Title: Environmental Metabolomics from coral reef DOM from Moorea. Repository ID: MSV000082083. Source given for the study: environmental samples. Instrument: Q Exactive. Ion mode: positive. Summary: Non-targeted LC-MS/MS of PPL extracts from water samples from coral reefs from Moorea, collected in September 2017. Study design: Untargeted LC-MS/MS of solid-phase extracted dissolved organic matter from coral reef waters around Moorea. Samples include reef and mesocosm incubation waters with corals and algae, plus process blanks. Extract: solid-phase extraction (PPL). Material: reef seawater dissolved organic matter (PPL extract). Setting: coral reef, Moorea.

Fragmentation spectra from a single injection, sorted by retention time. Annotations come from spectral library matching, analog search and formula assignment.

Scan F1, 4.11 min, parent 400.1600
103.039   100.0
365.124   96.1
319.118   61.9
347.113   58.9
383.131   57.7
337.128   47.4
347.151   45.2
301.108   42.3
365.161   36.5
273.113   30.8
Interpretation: Ion C18H26NO9+, likely [M+NH4]+ of C18H22O9; structure open.
Assigned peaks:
103.039: C4H7O3+
273.113: C16H17O4+
301.108: C17H17O5+ loss of CH9NO4
319.118: C17H19O6+ loss of CH7NO3
337.128: C17H21O7+ loss of CH5NO2
347.113: C18H19O7+ loss of 2 H2O + NH3
365.124: C18H21O8+ loss of H2O + NH3

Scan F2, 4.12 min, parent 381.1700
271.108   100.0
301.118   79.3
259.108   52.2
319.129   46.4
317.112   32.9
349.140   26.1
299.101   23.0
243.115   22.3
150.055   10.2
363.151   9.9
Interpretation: Not annotated.

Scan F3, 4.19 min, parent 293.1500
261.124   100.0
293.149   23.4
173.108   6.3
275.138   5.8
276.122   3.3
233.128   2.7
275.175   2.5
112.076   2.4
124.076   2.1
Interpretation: Composition C15H21N2O4+; not identified further.
Assigned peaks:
173.108: C11H13N2+
261.124: C14H17N2O3+ loss of CH4O
293.149: C15H21N2O4+ (precursor)

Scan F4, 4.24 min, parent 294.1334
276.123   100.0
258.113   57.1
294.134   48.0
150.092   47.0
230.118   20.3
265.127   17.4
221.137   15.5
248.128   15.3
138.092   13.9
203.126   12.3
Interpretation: Ion C15H20NO5+, likely [M+H]+ of C15H19NO5; structure open.
Assigned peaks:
138.092: C8H12NO+
150.092: C9H12NO+
230.118: C14H16NO2+ loss of CH2O2 + H2O
248.128: C14H18NO3+ loss of CH2O2
258.113: C15H16NO3+ loss of 2 H2O
276.123: C15H18NO4+ loss of H2O
294.134: C15H20NO5+ (precursor)

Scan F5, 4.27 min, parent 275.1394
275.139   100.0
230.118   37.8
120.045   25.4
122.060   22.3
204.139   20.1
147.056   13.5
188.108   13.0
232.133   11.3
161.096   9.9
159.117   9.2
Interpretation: Composition C15H19N2O3+; not identified further.
Assigned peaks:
120.045: C7H6NO+
122.060: C7H8NO+
147.056: C8H7N2O+
159.117: C12H15+
161.096: C11H13O+
188.108: C12H14NO+ loss of C3H5NO2
204.139: C13H18NO+ loss of C2HNO2
230.118: C14H16NO2+ loss of CH3NO
232.133: C14H18NO2+ loss of HNCO
275.139: C15H19N2O3+ (precursor)

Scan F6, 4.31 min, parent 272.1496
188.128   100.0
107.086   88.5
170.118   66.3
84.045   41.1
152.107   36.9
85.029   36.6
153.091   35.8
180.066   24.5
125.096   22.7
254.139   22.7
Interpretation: Composition C13H22NO5+; not identified further.
Assigned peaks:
84.045: C4H6NO+
85.029: C4H5O2+
107.086: C8H11+
125.096: C8H13O+
152.107: C9H14NO+
153.091: C9H13O2+
170.118: C9H16NO2+
188.128: C9H18NO3+ loss of C4H4O2
254.139: C13H20NO4+ loss of H2O

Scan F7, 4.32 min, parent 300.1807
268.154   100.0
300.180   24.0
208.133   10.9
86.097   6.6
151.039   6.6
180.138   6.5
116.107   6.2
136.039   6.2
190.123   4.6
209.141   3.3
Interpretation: Composition C15H26NO5+; not identified further.
Assigned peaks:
86.097: C5H12N+
116.107: C6H14NO+
136.039: C7H6NO2+
151.039: C8H7O3+
180.138: C11H18NO+
190.123: C12H16NO+
208.133: C12H18NO2+ loss of C3H8O3
268.154: C14H22NO4+ loss of CH4O
300.180: C15H26NO5+ (precursor)

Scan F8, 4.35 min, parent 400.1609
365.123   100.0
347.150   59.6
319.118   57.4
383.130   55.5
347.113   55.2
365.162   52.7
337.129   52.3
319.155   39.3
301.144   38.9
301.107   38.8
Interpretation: Ion C18H26NO9+, likely [M+NH4]+ of C18H22O9; structure open.
Assigned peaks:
301.107: C17H17O5+ loss of CH9NO4
319.118: C17H19O6+ loss of CH7NO3
337.129: C17H21O7+ loss of CH5NO2
347.113: C18H19O7+ loss of 2 H2O + NH3
365.123: C18H21O8+ loss of H2O + NH3

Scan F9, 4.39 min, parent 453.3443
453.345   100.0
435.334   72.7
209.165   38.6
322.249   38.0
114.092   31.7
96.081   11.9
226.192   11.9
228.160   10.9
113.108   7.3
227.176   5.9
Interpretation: Composition C24H45N4O4+; not identified further. Likely class: Lactams.
Assigned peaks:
96.081: C6H10N+
113.108: C6H13N2+
114.092: C6H12NO+
209.165: C12H21N2O+
226.192: C12H24N3O+
227.176: C12H23N2O2+
228.160: C12H22NO3+
322.249: C18H32N3O2+
435.334: C24H43N4O3+ loss of H2O
453.345: C24H45N4O4+ (precursor)

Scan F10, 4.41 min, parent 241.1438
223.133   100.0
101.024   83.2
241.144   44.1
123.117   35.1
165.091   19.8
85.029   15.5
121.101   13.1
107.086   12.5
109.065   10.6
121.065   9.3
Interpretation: Ion C13H21O4+, likely [M+H]+ of C13H20O4; structure open.
Assigned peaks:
85.029: C4H5O2+
101.024: C4H5O3+
107.086: C8H11+
109.065: C7H9O+
121.065: C8H9O+
121.101: C9H13+
123.117: C9H15+
165.091: C10H13O2+ loss of C3H8O2
223.133: C13H19O3+ loss of H2O
241.144: C13H21O4+ (precursor)

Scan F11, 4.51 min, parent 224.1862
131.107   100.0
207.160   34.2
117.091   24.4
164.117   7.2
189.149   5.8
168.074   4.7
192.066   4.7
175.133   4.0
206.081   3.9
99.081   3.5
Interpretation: Ion C10H26NO4+, likely [M+NH4]+ of C10H22O4; structure open. Likely class: Organooxygen compounds.
Assigned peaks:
117.091: C6H13O2+
131.107: C7H15O2+ loss of C3H11NO2
175.133: C9H19O3+ loss of CH7NO
189.149: C10H21O3+ loss of H2O + NH3
207.160: C10H23O4+ loss of NH3
Candidates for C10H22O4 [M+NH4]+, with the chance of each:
COCC(C)OCC(C)OCC(C)O 8%
3-[3-(3-methoxypropoxy)propoxy]propan-1-ol, COCCCOCCCOCCCO 7%
1-[1-(2-methoxypropoxy)propan-2-yloxy]propan-2-ol, COC(C)COCC(C)OCC(C)O 7%
1-[2-(2-methoxypropoxy)propoxy]propan-2-ol, COC(C)COC(C)COCC(C)O 3%
something else 75%

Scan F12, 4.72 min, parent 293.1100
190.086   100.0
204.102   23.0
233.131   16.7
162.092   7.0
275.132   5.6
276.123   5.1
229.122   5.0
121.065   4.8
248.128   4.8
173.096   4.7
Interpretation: No annotation.

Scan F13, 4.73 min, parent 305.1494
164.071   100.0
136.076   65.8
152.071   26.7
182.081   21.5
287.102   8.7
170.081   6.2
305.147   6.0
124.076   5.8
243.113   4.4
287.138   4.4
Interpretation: Composition C16H21N2O4+; not identified further. Likely class: Pyridines and derivatives.
Assigned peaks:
124.076: C7H10NO+
136.076: C8H10NO+
152.071: C8H10NO2+
164.071: C9H10NO2+
170.081: C8H12NO3+
182.081: C9H12NO3+
243.113: C14H15N2O2+ loss of C2H6O2
305.147: C16H21N2O4+ (precursor)

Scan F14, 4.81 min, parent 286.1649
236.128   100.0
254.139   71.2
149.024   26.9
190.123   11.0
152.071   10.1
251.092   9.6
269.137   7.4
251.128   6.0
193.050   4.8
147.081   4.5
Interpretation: Composition C14H24NO5+; not identified further.
Assigned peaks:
147.081: C10H11O+
149.024: C8H5O3+
152.071: C8H10NO2+
190.123: C12H16NO+ loss of C2H8O4
236.128: C13H18NO3+ loss of CH6O2
251.128: C14H19O4+ loss of H2O + NH3
254.139: C13H20NO4+ loss of CH4O

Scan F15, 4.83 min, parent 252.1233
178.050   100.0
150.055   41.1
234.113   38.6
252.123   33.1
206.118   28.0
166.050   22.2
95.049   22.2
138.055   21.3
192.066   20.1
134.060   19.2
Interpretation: Composition C13H18NO4+; not identified further.
Assigned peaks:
95.049: C6H7O+
134.060: C8H8NO+
138.055: C7H8NO2+
150.055: C8H8NO2+
166.050: C8H8NO3+ loss of C5H10O
178.050: C9H8NO3+ loss of C4H10O
192.066: C10H10NO3+ loss of C3H8O
206.118: C12H16NO2+ loss of CH2O2
234.113: C13H16NO3+ loss of H2O
252.123: C13H18NO4+ (precursor)

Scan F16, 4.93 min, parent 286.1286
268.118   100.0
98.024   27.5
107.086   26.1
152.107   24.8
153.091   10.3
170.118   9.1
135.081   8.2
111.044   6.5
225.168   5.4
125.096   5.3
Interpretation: Ion C13H20NO6+, likely [M+H]+ of C13H19NO6; structure open.
Assigned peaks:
98.024: C4H4NO2+
107.086: C8H11+
111.044: C6H7O2+
125.096: C8H13O+
135.081: C9H11O+
152.107: C9H14NO+
153.091: C9H13O2+
170.118: C9H16NO2+
268.118: C13H18NO5+ loss of H2O

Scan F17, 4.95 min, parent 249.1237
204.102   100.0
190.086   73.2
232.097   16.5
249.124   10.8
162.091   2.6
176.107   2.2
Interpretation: Ion C13H17N2O3+, likely [M+H]+ of C13H16N2O3; structure open.
Assigned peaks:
190.086: C11H12NO2+ loss of C2H5NO
204.102: C12H14NO2+ loss of CH3NO
232.097: C13H14NO3+ loss of NH3
249.124: C13H17N2O3+ (precursor)
Candidates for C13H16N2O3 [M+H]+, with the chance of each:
2-(5-methoxy-1,3-dimethyl-2-oxoindol-3-yl)acetamide, COc1ccc2c(c1)C(C)(CC(N)=O)C(=O)N2C 30%
something else 70%

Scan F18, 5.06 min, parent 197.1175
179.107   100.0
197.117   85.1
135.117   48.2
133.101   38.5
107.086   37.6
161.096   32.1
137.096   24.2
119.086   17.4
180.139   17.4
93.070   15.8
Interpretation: Putatively Loliolide (C11H16O3, [M+H]+): CC1(C)CC(O)CC2(C)OC(=O)C=C12. (Organoheterocyclic compounds > Benzofurans).
Assigned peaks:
93.070: C7H9+
107.086: C8H11+ loss of C3H6O3
119.086: C9H11+ loss of C2H6O3
133.101: C10H13+ loss of CH2O2 + H2O
135.117: C10H15+ loss of CH2O3
137.096: C9H13O+ loss of C2H4O2
161.096: C11H13O+ loss of 2 H2O
179.107: C11H15O2+ loss of H2O
197.117: C11H17O3+ (precursor)

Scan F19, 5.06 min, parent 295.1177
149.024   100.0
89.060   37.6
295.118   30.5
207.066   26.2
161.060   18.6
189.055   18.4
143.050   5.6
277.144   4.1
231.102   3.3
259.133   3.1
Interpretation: Composition C15H19O6+; not identified further.
Assigned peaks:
89.060: C4H9O2+
143.050: C10H7O+
149.024: C8H5O3+
161.060: C10H9O2+
189.055: C11H9O3+
207.066: C11H11O4+ loss of C4H8O2
295.118: C15H19O6+ (precursor)

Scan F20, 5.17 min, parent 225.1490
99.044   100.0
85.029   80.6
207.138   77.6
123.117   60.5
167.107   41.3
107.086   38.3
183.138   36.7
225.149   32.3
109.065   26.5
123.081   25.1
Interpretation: Composition C13H21O3+; not identified further.
Assigned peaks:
85.029: C4H5O2+
99.044: C5H7O2+
107.086: C8H11+
109.065: C7H9O+
123.081: C8H11O+
123.117: C9H15+
167.107: C10H15O2+ loss of C3H6O
183.138: C11H19O2+ loss of C2H2O
207.138: C13H19O2+ loss of H2O
225.149: C13H21O3+ (precursor)
